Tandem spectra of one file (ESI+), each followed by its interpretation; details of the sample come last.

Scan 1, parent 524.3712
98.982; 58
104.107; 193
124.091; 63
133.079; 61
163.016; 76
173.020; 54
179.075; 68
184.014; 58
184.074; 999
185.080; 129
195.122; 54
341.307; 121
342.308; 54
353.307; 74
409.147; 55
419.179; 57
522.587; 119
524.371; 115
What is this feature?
[M+H]+ of LPC 18:0, C26H54NO7P (rule-based lipid annotation). RT = 7.4 min.
Fragment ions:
  524.371: C26H55NO7P+ precursor
  184.014: C7H7NO3P+
  173.020: C3H10O6P+
  163.016: C5H8O4P+
  104.107: C5H14NO+

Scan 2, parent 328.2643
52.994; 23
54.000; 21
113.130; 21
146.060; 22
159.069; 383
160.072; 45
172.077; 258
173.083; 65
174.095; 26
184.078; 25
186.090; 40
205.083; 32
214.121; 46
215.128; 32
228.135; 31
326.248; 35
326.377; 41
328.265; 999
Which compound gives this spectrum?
Likely formula C22H33NO ([M+H]+, ion C22H34NO+). Likely class: Quinolines and derivatives. RT = 7.9 min.
Chance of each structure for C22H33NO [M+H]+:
  2-Tridecyl-1H-quinolin-4-one, CCCCCCCCCCCCCc1cc(=O)c2ccccc2[nH]1 0.32
  2-dodecyl-1-methylquinolin-4-one, CCCCCCCCCCCCc1cc(=O)c2ccccc2n1C 0.06
  not listed 0.62
Fragment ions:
  328.265: C22H34NO+ precursor
  214.121: C14H16NO+ (C8H18 lost)
  186.090: C12H12NO+ (C10H22 lost)
  172.077: C11H10NO+ (C11H24 lost)
  146.060: C9H8NO+ (C13H26 lost)

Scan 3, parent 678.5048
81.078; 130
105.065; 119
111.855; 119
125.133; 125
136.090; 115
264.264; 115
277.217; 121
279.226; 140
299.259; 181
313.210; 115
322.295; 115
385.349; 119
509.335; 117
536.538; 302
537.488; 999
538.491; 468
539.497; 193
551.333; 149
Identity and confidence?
The ion is C36H73NO8P+. Likely class: Glycerophospholipids. RT = 9.1 min.
Fragment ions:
  537.488: C34H65O4+ (C2H8NO4P lost)
  536.538: C35H70NO2+ (CH3O6P lost)
  277.217: C18H29O2+
  125.133: C9H17+

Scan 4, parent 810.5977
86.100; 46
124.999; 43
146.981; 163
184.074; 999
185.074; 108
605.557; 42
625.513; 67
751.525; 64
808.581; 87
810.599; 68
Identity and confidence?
Likely formula C46H84NO8P ([M+H]+, ion C46H85NO8P+). Likely class: Glycerophospholipids. RT = 8.6 min.
Fragment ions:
  810.599: C46H85NO8P+ precursor
  751.525: C43H76O8P+ (C3H9N lost)
  605.557: C36H78O4P+
  124.999: C2H6O4P+

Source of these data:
Species named by the depositors: Homo sapiens
Mass spectrometer: maXis
Preparation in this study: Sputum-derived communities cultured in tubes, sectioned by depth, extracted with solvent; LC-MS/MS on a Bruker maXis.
Material: sputum culture section
Project: 3D WinCF Tubes
